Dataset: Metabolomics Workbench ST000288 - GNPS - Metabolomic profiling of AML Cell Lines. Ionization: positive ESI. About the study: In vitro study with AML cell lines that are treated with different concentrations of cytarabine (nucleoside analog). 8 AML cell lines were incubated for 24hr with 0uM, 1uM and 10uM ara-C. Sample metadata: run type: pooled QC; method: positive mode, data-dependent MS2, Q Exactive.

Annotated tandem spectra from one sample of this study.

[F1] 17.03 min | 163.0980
163.098	57	C8H11N4+ precursor
140.082	18
136.087	27	C7H10N3+ loss of HCN
123.080	30	C6H9N3+•
122.072	100	C6H8N3+ loss of C2H3N
121.064	11	C6H7N3+•
97.076	6	C5H9N2+ loss of C3H2N2
95.061	5	C5H7N2+ loss of C3H4N2
82.053	42
81.045	45	C4H5N2+ loss of C4H6N2
54.034	39	C3H4N+ loss of C5H7N3
Which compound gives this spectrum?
The ion is C8H11N4+.

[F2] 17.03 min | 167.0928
167.093	11	C7H11N4O+ precursor
126.087	4
125.082	100	C5H9N4+ loss of C2H2O
124.087	10	C6H10N3+ loss of HNCO
Identity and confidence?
The ion is C7H11N4O+. Likely class: Organonitrogen compounds.

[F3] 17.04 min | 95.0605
95.061	66	C5H7N2+ precursor
81.045	5	C4H5N2+ loss of CH2
70.029	2
68.050	11	C4H6N+ loss of HCN
55.042	2
55.030	6	C2H3N2+ loss of C3H4
54.034	100	C3H4N+ loss of C2H3N
53.027	3
52.019	5	C3H2N+ loss of C2H5N
What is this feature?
The ion is C5H7N2+.

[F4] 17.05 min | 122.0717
122.072	34	C6H8N3+ precursor
120.056	4
95.061	5	C5H7N2+ loss of HCN
82.053	100
81.045	27	C4H5N2+ loss of C2H3N
68.050	2
54.034	9	C3H4N+ loss of C3H4N2
Which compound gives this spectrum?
Ion C6H8N3+, likely [M+H]+ of C6H7N3; structure open.
Possible structures for C6H7N3 [M+H]+ (probability): 3-(1H-imidazol-5-yl)propanenitrile, N#CCCc1cnc[nH]1: 7%; 2-(2H-pyrazin-1-yl)acetonitrile, N#CCN1C=CN=CC1: 6%; other: 87%

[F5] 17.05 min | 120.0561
120.056	100	C6H6N3+ precursor
106.040	3	C5H4N3+ loss of CH2
93.045	44	C5H5N2+ loss of HCN
81.045	53	C4H5N2+ loss of C2HN
80.037	8	C4H4N2+•
80.033	1
79.029	67	C4H3N2+ loss of C2H3N
68.050	4
66.034	3	C4H4N+ loss of C2H2N2
52.019	11	C3H2N+ loss of C3H4N2
What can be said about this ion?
The ion is C6H6N3+.

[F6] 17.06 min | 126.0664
126.067	3	C5H8N3O+ precursor
97.076	11
85.059	3
84.056	100	C3H6N3+ loss of C2H2O
83.061	87	C4H7N2+ loss of HNCO
What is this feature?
Ion C5H8N3O+, likely [M+H]+ of C5H7N3O; structure open.

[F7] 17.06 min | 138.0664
138.067	85	C6H8N3O+ precursor
120.056	4	C6H6N3+ loss of H2O
111.056	33	C5H7N2O+ loss of HCN
110.072	8	C5H8N3+ loss of CO
108.056	3
98.072	2
98.048	8
97.076	3
97.064	4
97.040	23	C4H5N2O+ loss of C2H3N
96.056	100	C4H6N3+ loss of C2H2O
95.061	22	C5H7N2+ loss of HNCO
93.045	2
83.061	3
72.045	2
70.029	7	C3H4NO+ loss of C3H4N2
69.045	96	C3H5N2+ loss of C3H3NO
68.050	14	C4H6N+ loss of C2H2N2O
56.050	61	C3H6N+ loss of C3H2N2O
55.042	3
55.030	16	C2H3N2+ loss of C4H5NO
54.034	2
Best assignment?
The ion is C6H8N3O+.

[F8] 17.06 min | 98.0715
98.072	92	C4H8N3+ precursor
96.064	3
81.045	21	C4H5N2+ loss of NH3
72.045	69
71.061	8	C3H7N2+ loss of HCN
70.066	2
70.053	3
58.029	9
57.045	46	C2H5N2+ loss of C2H3N
57.021	3
56.037	100
55.042	2
54.034	11	C3H4N+ loss of CH4N2
Annotation?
The ion is C4H8N3+.

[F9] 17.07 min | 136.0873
136.088	48	C7H10N3+ precursor
134.072	56
120.056	4	C6H6N3+ loss of CH4
109.076	27	C6H9N2+ loss of HCN
108.068	5
96.069	34
95.061	47	C5H7N2+ loss of C2H3N
95.056	8
94.053	100	C5H6N2+•
93.045	100	C5H5N2+ loss of C2H5N
84.032	11
69.021	6
68.050	12	C4H6N+ loss of C3H4N2
68.037	3
67.042	5
54.034	8	C3H4N+ loss of C4H6N2
53.026	4
52.019	3
Annotation?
The ion is C7H10N3+.

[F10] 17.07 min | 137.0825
137.083	64	C6H9N4+ precursor
135.075	19
120.056	14	C6H6N3+ loss of NH3
111.056	29
110.072	9	C5H8N3+ loss of HCN
109.077	28
97.040	18
96.069	30
96.056	100	C4H6N3+ loss of C2H3N
95.061	91	C5H7N2+ loss of CH2N2
94.053	5
94.048	20
93.045	16	C5H5N2+ loss of CH4N2
81.070	4
81.045	5	C4H5N2+ loss of C2H4N2
70.029	4
69.045	93	C3H5N2+ loss of C3H4N2
68.050	35	C4H6N+ loss of C2H3N3
56.050	47	C3H6N+ loss of C3H3N3
55.042	12
55.030	22	C2H3N2+ loss of C4H6N2
54.034	14	C3H4N+ loss of C3H5N3
Identity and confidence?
The ion is C6H9N4+.

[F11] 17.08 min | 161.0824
161.083	58	C8H9N4+ precursor
138.067	7
134.072	10	C7H8N3+ loss of HCN
121.064	24	C6H7N3+•
120.056	100	C6H6N3+ loss of C2H3N
119.061	9	C7H7N2+ loss of CH2N2
111.056	4
108.056	3
96.045	11
95.061	8	C5H7N2+ loss of C3H2N2
94.040	2
93.045	40	C5H5N2+ loss of C3H4N2
92.050	3
80.037	2
79.029	33	C4H3N2+ loss of C4H6N2
69.045	3
68.050	30	C4H6N+ loss of C4H3N3
67.030	3
66.034	2
54.034	5	C3H4N+ loss of C5H5N3
What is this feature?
The ion is C8H9N4+.

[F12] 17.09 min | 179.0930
179.093	14	C8H11N4O+ precursor
161.083	3
138.087	5
137.083	100	C6H9N4+ loss of C2H2O
120.056	4
110.072	2
95.061	20	C5H7N2+ loss of C3H4N2O
68.050	4
Annotation?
The ion is C8H11N4O+.

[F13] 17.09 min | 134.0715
134.072	65	C7H8N3+ precursor
132.056	12
111.056	3
108.069	2
107.048	2
106.053	3
95.061	3
94.053	97	C5H6N2+•
93.045	100	C5H5N2+ loss of C2H3N
92.037	8
84.032	8
83.024	2
69.021	5
68.037	2
67.042	3
66.034	4	C4H4N+ loss of C3H4N2
65.026	7
53.027	2
52.019	4	C3H2N+ loss of C4H6N2
Which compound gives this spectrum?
The ion is C7H8N3+.

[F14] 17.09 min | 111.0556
111.056	29	C5H7N2O+ precursor
96.056	4
93.045	7	C5H5N2+ loss of H2O
84.069	6
83.061	12	C4H7N2+ loss of CO
82.053	7
71.037	48
70.053	100
70.029	5	C3H4NO+ loss of C2H3N
69.045	62	C3H5N2+ loss of C2H2O
69.021	3
68.014	8	C3H2NO+ loss of C2H5N
55.055	2
55.018	6	C3H3O+ loss of C2H4N2
What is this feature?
The ion is C5H7N2O+.

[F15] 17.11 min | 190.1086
173.082	4	C9H9N4+ loss of NH3
150.086	3
149.082	100	C7H9N4+ loss of C2H3N
148.087	11	C8H10N3+ loss of CH2N2
108.056	9	C5H6N3+ loss of C4H6N2
107.061	10	C6H7N2+ loss of C3H5N3
85.040	5
80.050	7	C5H6N+ loss of C4H6N4
67.029	79	C3H3N2+ loss of C6H9N3
Annotation?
The ion is C9H12N5+.

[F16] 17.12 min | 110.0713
110.071	100	C5H8N3+ precursor
108.064	3
94.048	5
93.045	19	C5H5N2+ loss of NH3
83.061	16	C4H7N2+ loss of HCN
82.061	8
82.053	11
82.048	3
81.045	27	C4H5N2+ loss of CH3N
70.053	3
69.045	62	C3H5N2+ loss of C2H3N
69.021	10
68.050	12	C4H6N+ loss of CH2N2
68.045	25
68.037	8
68.033	25
68.013	17
67.055	9
67.042	15
67.029	18	C3H3N2+ loss of C2H5N
56.050	4	C3H6N+ loss of C2H2N2
54.034	10	C3H4N+ loss of C2H4N2
Annotation?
The ion is C5H8N3+.

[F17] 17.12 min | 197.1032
197.104	4	C8H13N4O2+ precursor
180.096	2
179.093	100	C8H11N4O+ loss of H2O
155.093	42	C6H11N4O+ loss of C2H2O
145.180	2
137.083	70	C6H9N4+ loss of C2H4O2
134.146	2
113.083	55	C4H9N4+ loss of C4H4O2
96.056	9	C4H6N3+ loss of C4H7NO2
95.061	3
Annotation?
Ion C8H13N4O2+, likely [M+H]+ of C8H12N4O2; structure open.

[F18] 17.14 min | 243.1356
220.120	37
203.114	11
202.109	100	C10H12N5+ loss of C2H3N
179.093	26
162.086	2
161.083	58	C8H9N4+ loss of C4H6N2
Best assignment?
The ion is C12H15N6+. This ion alone may not settle the call.

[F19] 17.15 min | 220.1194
220.120	19	C10H14N5O+ precursor
202.109	15	C10H12N5+ loss of H2O
197.104	5
179.093	100	C8H11N4O+ loss of C2H3N
178.109	15	C8H12N5+ loss of C2H2O
161.083	22	C8H9N4+ loss of C2H5NO
151.924	3
144.852	3
137.083	47	C6H9N4+ loss of C4H5NO
Identity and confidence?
Tentative composition C10H14N5O+.

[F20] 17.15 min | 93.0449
93.045	59	C5H5N2+ precursor
84.032	2
79.029	4	C4H3N2+ loss of CH2
70.029	18
69.021	11
67.042	8
67.030	2
66.034	21	C4H4N+ loss of HCN
65.026	4
54.034	19	C3H4N+ loss of C2HN
53.027	23
53.022	5
52.019	100	C3H2N+ loss of C2H3N
Best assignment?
The ion is C5H5N2+.

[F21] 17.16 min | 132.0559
132.056	48	C7H6N3+ precursor
118.040	3
107.048	6
106.053	8
105.045	23	C6H5N2+ loss of HCN
93.045	8	C5H5N2+ loss of C2HN
92.037	31	C5H4N2+•
91.029	100	C5H3N2+ loss of C2H3N
80.050	13
65.026	12	C4H3N+•
64.019	5	C4H2N+ loss of C3H4N2
52.019	6	C3H2N+ loss of C4H4N2
Identity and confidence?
The ion is C7H6N3+.

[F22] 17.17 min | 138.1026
138.103	61	C7H12N3+ precursor
136.088	5
111.056	5
110.071	5	C5H8N3+ loss of C2H4
108.865	3
98.048	24
97.040	19
96.056	19	C4H6N3+ loss of C3H6
95.086	4
95.060	20	C5H7N2+ loss of C2H5N
94.048	5
83.061	3
81.070	5	C6H9+ loss of CH3N3
70.029	3
69.045	45	C3H5N2+ loss of C4H7N
68.050	13	C4H6N+ loss of C3H6N2
56.050	100	C3H6N+ loss of C4H6N2
56.037	21
56.013	4
55.042	20
55.030	7	C2H3N2+ loss of C5H9N
54.034	5	C3H4N+ loss of C4H8N2
What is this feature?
The ion is C7H12N3+.

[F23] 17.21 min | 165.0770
125.083	27
124.088	7
124.051	11	C5H6N3O+ loss of C2H3N
83.061	8	C4H7N2+ loss of C3H2N2O
83.056	9
83.024	100	C3H3N2O+ loss of C4H6N2
67.030	5	C3H3N2+ loss of C4H6N2O
54.034	4
What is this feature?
Tentative composition C7H9N4O+. This ion alone may not settle the call.

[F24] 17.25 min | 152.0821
152.082	11	C7H10N3O+ precursor
138.066	3
135.079	9
134.072	4
126.043	3
124.088	9	C6H10N3+ loss of CO
123.079	25	C6H9N3+•
111.080	47
110.072	100	C5H8N3+ loss of C2H2O
94.053	12	C5H6N2+•
84.069	2
83.061	3
83.024	5	C3H3N2O+ loss of C4H7N
82.053	46
79.054	2
69.993	4
69.045	5	C3H5N2+ loss of C4H5NO
68.033	2
67.030	3
Annotation?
Tentative composition C7H10N3O+.

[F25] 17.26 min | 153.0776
135.080	9
134.072	2
126.043	3
124.087	11
123.080	28
115.002	2
111.080	44
110.072	100	C5H8N3+ loss of HNCO
94.053	11	C5H6N2+•
83.050	3
82.053	48
71.061	4	C3H7N2+ loss of C3H2N2O
60.045	3
Best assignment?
The ion is C6H9N4O+.

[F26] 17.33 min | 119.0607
119.060	2	C7H7N2+ precursor
93.045	48	C5H5N2+ loss of C2H2
79.029	100	C4H3N2+ loss of C3H4
68.050	12
66.034	6	C4H4N+ loss of C3H3N
52.019	7	C3H2N+ loss of C4H5N
Identity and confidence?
Tentative composition C7H7N2+.
